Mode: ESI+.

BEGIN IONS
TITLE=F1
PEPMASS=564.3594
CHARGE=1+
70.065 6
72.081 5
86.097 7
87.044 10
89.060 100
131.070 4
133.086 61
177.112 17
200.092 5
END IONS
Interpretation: The ion is C24H54NO13+. Likely class: Organooxygen compounds. Estimated probability 1.00. tR 2.1 min.
Peak assignments: m/z 87.044 C4H7O2+; m/z 89.060 C4H9O2+; m/z 131.070 C6H11O3+; m/z 133.086 C6H13O3+; m/z 177.112 C8H17O4+; m/z 200.092 C9H14NO4+

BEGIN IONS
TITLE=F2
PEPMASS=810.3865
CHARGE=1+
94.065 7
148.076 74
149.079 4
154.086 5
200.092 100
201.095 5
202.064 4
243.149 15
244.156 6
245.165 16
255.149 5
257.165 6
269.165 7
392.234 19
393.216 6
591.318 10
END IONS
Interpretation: No confident match or formula. tR 2.1 min.

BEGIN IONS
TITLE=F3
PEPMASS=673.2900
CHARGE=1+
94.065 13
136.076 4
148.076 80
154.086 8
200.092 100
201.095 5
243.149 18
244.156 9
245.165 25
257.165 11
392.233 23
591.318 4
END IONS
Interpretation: Not annotated. tR 2.3 min.

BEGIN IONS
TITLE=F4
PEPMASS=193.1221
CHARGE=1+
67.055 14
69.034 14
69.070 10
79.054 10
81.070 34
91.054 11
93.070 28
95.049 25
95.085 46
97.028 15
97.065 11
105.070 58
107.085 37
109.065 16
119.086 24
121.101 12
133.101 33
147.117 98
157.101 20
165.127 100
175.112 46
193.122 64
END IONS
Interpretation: The ion is C12H17O2+. Estimated probability 1.00. tR 2.4 min.
Peak assignments: m/z 67.055 C5H7+; m/z 69.034 C4H5O+; m/z 69.070 C5H9+; m/z 79.054 C6H7+; m/z 81.070 C6H9+; m/z 91.054 C7H7+; m/z 93.070 C7H9+; m/z 95.049 C6H7O+; m/z 95.085 C7H11+; m/z 97.028 C5H5O2+; m/z 97.065 C6H9O+; m/z 105.070 C8H9+; m/z 107.085 C8H11+; m/z 109.065 C7H9O+; m/z 119.086 C9H11+; m/z 121.101 C9H13+; m/z 133.101 C10H13+; m/z 147.117 C11H15+; m/z 157.101 C12H13+; m/z 165.127 C11H17O+; m/z 175.112 C12H15O+; m/z 193.122 C12H17O2+ precursor

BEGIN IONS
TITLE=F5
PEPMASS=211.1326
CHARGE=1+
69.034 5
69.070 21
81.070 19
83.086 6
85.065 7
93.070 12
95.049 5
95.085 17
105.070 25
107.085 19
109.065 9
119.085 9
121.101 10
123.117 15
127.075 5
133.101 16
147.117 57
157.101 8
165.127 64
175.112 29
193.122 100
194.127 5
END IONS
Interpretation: The ion is C12H19O3+. Estimated probability 1.00. tR 2.4 min.
Peak assignments: m/z 69.034 C4H5O+; m/z 69.070 C5H9+; m/z 81.070 C6H9+; m/z 83.086 C6H11+; m/z 85.065 C5H9O+; m/z 93.070 C7H9+; m/z 95.049 C6H7O+; m/z 95.085 C7H11+; m/z 105.070 C8H9+; m/z 107.085 C8H11+; m/z 109.065 C7H9O+; m/z 119.085 C9H11+; m/z 121.101 C9H13+; m/z 123.117 C9H15+; m/z 127.075 C7H11O2+; m/z 133.101 C10H13+; m/z 147.117 C11H15+; m/z 157.101 C12H13+; m/z 165.127 C11H17O+; m/z 175.112 C12H15O+; m/z 193.122 C12H17O2+

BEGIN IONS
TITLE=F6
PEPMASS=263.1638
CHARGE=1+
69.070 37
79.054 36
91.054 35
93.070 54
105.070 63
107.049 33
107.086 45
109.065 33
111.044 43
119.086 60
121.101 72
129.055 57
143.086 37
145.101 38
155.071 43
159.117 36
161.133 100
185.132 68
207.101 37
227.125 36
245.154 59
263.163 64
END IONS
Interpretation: The ion is C16H23O3+. Estimated probability 1.00. tR 2.5 min.
Peak assignments: m/z 69.070 C5H9+; m/z 79.054 C6H7+; m/z 91.054 C7H7+; m/z 93.070 C7H9+; m/z 105.070 C8H9+; m/z 107.049 C7H7O+; m/z 107.086 C8H11+; m/z 109.065 C7H9O+; m/z 111.044 C6H7O2+; m/z 119.086 C9H11+; m/z 121.101 C9H13+; m/z 129.055 C6H9O3+; m/z 143.086 C11H11+; m/z 145.101 C11H13+; m/z 155.071 C8H11O3+; m/z 159.117 C12H15+; m/z 161.133 C12H17+; m/z 185.132 C14H17+; m/z 207.101 C12H15O3+; m/z 245.154 C16H21O2+; m/z 263.163 C16H23O3+ precursor

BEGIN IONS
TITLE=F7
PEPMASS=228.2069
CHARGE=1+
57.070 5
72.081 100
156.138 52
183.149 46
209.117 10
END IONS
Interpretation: The ion is C12H26N3O+. Estimated probability 0.92. tR 2.5 min.
Peak assignments: m/z 57.070 C4H9+; m/z 72.081 C4H10N+; m/z 156.138 C9H18NO+; m/z 183.149 C10H19N2O+

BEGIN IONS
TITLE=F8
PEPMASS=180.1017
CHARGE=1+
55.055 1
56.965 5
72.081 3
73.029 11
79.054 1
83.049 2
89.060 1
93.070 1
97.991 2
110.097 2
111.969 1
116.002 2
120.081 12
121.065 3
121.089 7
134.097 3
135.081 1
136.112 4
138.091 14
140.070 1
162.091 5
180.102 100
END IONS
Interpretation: The ion is C10H14NO2+. Possibly formed in the source. Estimated probability 0.99. tR 2.5 min.
Peak assignments: m/z 55.055 C4H7+; m/z 72.081 C4H10N+; m/z 73.029 C3H5O2+; m/z 79.054 C6H7+; m/z 83.049 C5H7O+; m/z 93.070 C7H9+; m/z 110.097 C7H12N+; m/z 120.081 C8H10N+; m/z 121.065 C8H9O+; m/z 121.089 C8H11N+•; m/z 134.097 C9H12N+; m/z 135.081 C9H11O+; m/z 136.112 C9H14N+; m/z 138.091 C8H12NO+; m/z 140.070 C7H10NO2+; m/z 162.091 C10H12NO+; m/z 180.102 C10H14NO2+ precursor

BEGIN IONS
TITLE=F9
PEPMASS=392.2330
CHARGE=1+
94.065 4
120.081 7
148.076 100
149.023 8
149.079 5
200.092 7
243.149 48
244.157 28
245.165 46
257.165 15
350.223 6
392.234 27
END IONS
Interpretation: Unassigned. tR 2.5 min.

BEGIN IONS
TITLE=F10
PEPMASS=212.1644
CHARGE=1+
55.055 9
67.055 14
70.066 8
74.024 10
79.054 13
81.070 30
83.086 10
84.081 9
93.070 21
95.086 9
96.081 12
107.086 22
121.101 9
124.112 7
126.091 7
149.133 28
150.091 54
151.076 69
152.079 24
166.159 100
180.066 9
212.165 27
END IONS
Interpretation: The ion is C12H22NO2+. Likely class: Carboxylic acids and derivatives. Estimated probability 0.99. tR 2.6 min.
Peak assignments: m/z 55.055 C4H7+; m/z 67.055 C5H7+; m/z 70.066 C4H8N+; m/z 74.024 C2H4NO2+; m/z 79.054 C6H7+; m/z 81.070 C6H9+; m/z 83.086 C6H11+; m/z 84.081 C5H10N+; m/z 93.070 C7H9+; m/z 95.086 C7H11+; m/z 96.081 C6H10N+; m/z 107.086 C8H11+; m/z 121.101 C9H13+; m/z 124.112 C8H14N+; m/z 126.091 C7H12NO+; m/z 149.133 C11H17+; m/z 150.091 C9H12NO+; m/z 166.159 C11H20N+; m/z 212.165 C12H22NO2+ precursor

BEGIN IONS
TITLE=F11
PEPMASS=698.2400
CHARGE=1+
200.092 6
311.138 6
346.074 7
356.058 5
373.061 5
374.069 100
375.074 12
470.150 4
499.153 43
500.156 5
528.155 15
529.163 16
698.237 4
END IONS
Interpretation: No annotation. tR 2.6 min.

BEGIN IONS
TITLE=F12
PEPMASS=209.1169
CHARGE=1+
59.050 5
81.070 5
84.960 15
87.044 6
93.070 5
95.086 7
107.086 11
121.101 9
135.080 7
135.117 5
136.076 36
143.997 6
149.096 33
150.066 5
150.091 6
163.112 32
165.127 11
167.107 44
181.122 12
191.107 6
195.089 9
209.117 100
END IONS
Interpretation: The ion is C12H17O3+. Estimated probability 0.99. tR 2.6 min.
Peak assignments: m/z 59.050 C3H7O+; m/z 81.070 C6H9+; m/z 87.044 C4H7O2+; m/z 93.070 C7H9+; m/z 95.086 C7H11+; m/z 107.086 C8H11+; m/z 121.101 C9H13+; m/z 135.080 C9H11O+; m/z 135.117 C10H15+; m/z 149.096 C10H13O+; m/z 163.112 C11H15O+; m/z 165.127 C11H17O+; m/z 167.107 C10H15O2+; m/z 181.122 C11H17O2+; m/z 191.107 C12H15O2+; m/z 209.117 C12H17O3+ precursor

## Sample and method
Source given for the study: environmental samples
Mass spectrometer: Q Exactive
Preparation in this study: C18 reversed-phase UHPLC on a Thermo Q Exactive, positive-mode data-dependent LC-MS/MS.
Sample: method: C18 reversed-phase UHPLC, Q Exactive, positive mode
Dataset: EMP 500 Metabolomics
MassIVE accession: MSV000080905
